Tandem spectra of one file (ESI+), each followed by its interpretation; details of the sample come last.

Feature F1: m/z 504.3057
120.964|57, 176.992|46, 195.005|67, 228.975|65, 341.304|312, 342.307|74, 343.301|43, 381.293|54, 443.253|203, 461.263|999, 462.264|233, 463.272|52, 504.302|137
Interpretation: [M+Na]+ of C23H48NO7P. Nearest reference: LPE 18:0; the fit is partial. The spectrum gives chain length, not branching or attachment site. (lysophosphatidylethanolamine). tR 7.3 min.
Peak formulas, by exact mass: 176.992 C3H7NaO5P+; 341.304 C21H41O3+ loss of C2H7NNaO4P; 381.293 C21H42NaO4+ loss of C2H6NO3P; 443.253 C21H41NaO6P+ loss of C2H7NO; 461.263 C21H43NaO7P+ loss of C2H5N; 504.302 C23H48NNaO7P+ (precursor)

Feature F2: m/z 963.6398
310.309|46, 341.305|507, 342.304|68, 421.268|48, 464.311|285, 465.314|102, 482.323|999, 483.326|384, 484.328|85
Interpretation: Ion formula C46H97N2O14P2+; adduct and structure open. Class: Glycerophospholipids. tR 7.3 min.
Peak formulas, by exact mass: 310.309 C20H40NO+

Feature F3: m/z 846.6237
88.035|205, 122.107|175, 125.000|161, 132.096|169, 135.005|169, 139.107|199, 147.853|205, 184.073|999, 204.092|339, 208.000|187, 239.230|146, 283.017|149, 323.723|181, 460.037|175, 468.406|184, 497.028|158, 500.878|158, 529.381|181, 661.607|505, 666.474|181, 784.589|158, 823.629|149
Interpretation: PS 40:1, C46H88NO10P, [M+H]+; phosphatidylserine by its class-specific fragments. tR 7.8 min.
Peak formulas, by exact mass: 468.406 C28H54NO4+; 529.381 C26H58O8P+; 666.474 C34H69NO9P+ loss of C12H20O

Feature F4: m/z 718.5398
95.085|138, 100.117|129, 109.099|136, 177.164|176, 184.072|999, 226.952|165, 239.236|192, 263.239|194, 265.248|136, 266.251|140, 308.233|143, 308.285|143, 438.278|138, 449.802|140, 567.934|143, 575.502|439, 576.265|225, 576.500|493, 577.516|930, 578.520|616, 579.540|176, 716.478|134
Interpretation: Ion formula C39H77NO8P+; adduct and structure open. Class: Glycerophospholipids. tR 8.0 min.
Peak formulas, by exact mass: 95.085 C7H11+; 109.099 C8H13+; 177.164 C13H21+; 239.236 C16H31O+; 308.233 C15H35NO3P+; 575.502 C37H67O4+ loss of C2H10NO4P; 576.500 C36H66NO4+ loss of C3H11O4P; 577.516 C37H69O4+ loss of C2H8NO4P

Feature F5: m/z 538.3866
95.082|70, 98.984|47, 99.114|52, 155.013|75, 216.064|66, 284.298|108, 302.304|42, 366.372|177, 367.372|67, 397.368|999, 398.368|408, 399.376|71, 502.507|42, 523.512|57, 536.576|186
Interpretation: LPE 22:0, C27H56NO7P, [M+H]+; lysophosphatidylethanolamine by its class-specific fragments. The spectrum gives chain length, not branching or attachment site. tR 8.9 min.
Peak formulas, by exact mass: 98.984 H4O4P+; 302.304 C18H40NO2+; 366.372 C24H48NO+ loss of C3H9O6P; 397.368 C25H49O3+ loss of C2H8NO4P

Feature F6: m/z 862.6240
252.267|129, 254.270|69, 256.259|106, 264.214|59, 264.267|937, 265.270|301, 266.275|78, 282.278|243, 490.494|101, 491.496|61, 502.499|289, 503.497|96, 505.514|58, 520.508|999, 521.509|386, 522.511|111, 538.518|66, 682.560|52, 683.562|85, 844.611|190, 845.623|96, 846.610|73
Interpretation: Hex2Cer 18:1;O2/16:0, C46H87NO13, [M+H]+ (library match). Double-bond positions are not determined. Class: dihexosylceramide. tR 10.4 min.
Peak formulas, by exact mass: 252.267 C17H34N+; 264.267 C18H34N+; 282.278 C18H36NO+; 490.494 C33H64NO+; 502.499 C34H64NO+; 520.508 C34H66NO2+; 538.518 C34H68NO3+; 682.560 C40H76NO7+ loss of C6H12O6; 683.562 C44H75O5+ loss of C2H13NO8

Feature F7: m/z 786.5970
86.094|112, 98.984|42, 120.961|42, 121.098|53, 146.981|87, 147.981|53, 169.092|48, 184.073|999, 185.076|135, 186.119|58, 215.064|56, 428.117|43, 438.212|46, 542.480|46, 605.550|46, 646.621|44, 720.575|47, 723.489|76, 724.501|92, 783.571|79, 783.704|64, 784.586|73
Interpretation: Ion formula C44H85NO8P+; adduct and structure open. Class: Glycerophospholipids. tR 11.1 min.
Peak formulas, by exact mass: 98.984 H4O4P+; 605.550 C39H73O4+ loss of C5H12NO4P

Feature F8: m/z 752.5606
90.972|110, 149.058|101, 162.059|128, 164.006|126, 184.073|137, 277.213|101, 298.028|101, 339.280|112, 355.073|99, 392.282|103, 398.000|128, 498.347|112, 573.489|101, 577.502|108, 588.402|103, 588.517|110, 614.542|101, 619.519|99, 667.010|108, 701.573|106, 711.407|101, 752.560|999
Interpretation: Precursor ion composition C43H79NO7P+; no structure assigned. tR 11.2 min.
Peak formulas, by exact mass: 149.058 C9H9O2+; 277.213 C18H29O2+; 588.402 C31H59NO7P+ loss of C12H20; 619.519 C39H72O3P+ loss of C4H7NO4; 752.560 C43H79NO7P+ (precursor)

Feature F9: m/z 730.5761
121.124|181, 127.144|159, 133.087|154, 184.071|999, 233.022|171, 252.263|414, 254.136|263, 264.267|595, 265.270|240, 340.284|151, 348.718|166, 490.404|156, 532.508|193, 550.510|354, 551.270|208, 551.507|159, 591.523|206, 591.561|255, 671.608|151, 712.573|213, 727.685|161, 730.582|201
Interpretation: Level 4: C41H81NO7P+. tR 11.2 min.
Peak formulas, by exact mass: 264.267 C18H34N+; 340.284 C20H38NO3+; 490.404 C27H57NO4P+; 532.508 C35H66NO2+ loss of C6H15O5P

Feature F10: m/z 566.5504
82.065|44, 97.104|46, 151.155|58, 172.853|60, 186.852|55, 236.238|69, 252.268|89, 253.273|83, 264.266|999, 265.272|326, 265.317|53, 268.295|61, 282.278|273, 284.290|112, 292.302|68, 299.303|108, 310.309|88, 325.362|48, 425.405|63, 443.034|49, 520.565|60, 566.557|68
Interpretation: Cer 18:1;O2/18:0, C36H71NO3, [M+H]+; ceramide by its class-specific fragments. Double-bond positions are not determined. tR 11.2 min.
Peak formulas, by exact mass: 82.065 C5H8N+; 236.238 C16H30N+; 252.268 C17H34N+; 264.266 C18H34N+; 282.278 C18H36NO+; 310.309 C20H40NO+

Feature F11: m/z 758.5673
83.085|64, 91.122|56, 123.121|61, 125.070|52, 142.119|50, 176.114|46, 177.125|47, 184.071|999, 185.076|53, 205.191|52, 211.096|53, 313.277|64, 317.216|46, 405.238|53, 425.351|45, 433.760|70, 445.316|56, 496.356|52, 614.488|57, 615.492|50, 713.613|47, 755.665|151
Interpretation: phosphatidylcholine; PC 34:2; C42H80NO8P; [M+H]+. Only the total of carbons and double bonds is known. tR 12.0 min.
Peak formulas, by exact mass: 83.085 C6H11+; 177.125 C12H17O+; 211.096 C11H15O4+; 496.356 C28H51NO4P+; 614.488 C35H69NO5P+ loss of C7H12O3

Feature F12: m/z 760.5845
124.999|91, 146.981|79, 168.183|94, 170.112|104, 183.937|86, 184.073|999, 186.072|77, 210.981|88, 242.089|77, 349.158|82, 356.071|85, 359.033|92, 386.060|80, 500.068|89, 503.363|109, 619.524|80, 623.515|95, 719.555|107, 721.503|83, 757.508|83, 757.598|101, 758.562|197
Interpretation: Lipid PC 34:1 (C42H82NO8P, [M+H]+); chains and positions are not fixed. tR 12.2 min.
Peak formulas, by exact mass: 124.999 C2H6O4P+; 623.515 C38H72O4P+ loss of C4H11NO4; 719.555 C40H80O8P+ loss of C2H3N

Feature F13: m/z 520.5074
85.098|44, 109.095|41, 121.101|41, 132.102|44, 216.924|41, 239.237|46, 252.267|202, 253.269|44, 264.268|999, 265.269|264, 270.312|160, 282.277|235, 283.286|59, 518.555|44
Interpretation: Level 3: Cer 18:1;O2/16:0 | C34H67NO3 | [M+H-H2O]+. Double-bond positions are not determined. tR 12.6 min.
Peak formulas, by exact mass: 121.101 C9H13+; 132.102 C6H14NO2+; 239.237 C16H31O+; 252.267 C17H34N+; 264.268 C18H34N+; 282.277 C18H36NO+

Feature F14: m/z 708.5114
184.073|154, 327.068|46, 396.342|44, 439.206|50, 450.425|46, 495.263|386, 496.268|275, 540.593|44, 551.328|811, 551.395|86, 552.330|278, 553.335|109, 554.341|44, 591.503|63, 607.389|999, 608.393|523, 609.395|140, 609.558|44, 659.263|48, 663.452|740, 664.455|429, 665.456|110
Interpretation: No annotation. tR 13.0 min.

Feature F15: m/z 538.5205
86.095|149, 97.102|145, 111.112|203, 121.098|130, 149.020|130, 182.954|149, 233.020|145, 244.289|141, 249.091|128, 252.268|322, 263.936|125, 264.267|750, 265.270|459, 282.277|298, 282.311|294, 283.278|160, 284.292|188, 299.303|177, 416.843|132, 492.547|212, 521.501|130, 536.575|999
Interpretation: Fragments are those of a ceramide. Mass fits Cer 18:1;O2/16:0, C34H67NO3, as [M+H]+. tR 13.1 min.
Peak formulas, by exact mass: 97.102 C7H13+; 252.268 C17H34N+; 264.267 C18H34N+; 282.277 C18H36NO+; 284.292 C18H38NO+

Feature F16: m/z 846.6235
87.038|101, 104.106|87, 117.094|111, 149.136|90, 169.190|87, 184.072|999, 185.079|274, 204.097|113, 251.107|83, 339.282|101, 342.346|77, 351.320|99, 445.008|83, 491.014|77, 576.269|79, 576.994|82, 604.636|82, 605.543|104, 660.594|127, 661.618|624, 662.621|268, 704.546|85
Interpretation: Lipid: PS 40:1 (C46H88NO10P, [M+H]+). tR 13.3 min.
Peak formulas, by exact mass: 185.079 C9H13O4+; 251.107 C17H15O2+; 604.636 C41H82NO+; 660.594 C42H78NO4+ loss of C4H11O6P; 661.618 C40H86O4P+ loss of C6H3NO6

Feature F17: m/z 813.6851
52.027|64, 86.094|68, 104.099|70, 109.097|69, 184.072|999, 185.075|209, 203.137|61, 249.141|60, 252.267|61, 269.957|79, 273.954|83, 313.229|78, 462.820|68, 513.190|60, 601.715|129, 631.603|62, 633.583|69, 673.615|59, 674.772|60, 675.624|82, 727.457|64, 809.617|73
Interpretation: Lipid: SM 42:2;O2 (C47H93N2O6P, [M+H]+). tR 13.4 min.
Peak formulas, by exact mass: 203.137 C9H19N2O3+; 252.267 C17H34N+

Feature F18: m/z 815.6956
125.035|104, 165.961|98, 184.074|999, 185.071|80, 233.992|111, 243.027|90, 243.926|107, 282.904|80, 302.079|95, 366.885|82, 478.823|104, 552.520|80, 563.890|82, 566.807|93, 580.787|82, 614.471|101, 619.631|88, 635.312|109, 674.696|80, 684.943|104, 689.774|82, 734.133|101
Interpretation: Fragments are those of a sphingomyelin. Mass fits SM 42:1;O2, C47H95N2O6P, as [M+H]+. Only the total of carbons and double bonds is known. tR 13.5 min.

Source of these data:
Species named by the depositors: Homo sapiens
Mass spectrometer: maXis
Preparation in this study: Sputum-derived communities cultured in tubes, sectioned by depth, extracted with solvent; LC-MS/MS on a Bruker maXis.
Treatment: tobramycin
Material: sputum culture section
Study: 3D WinCF Tubes
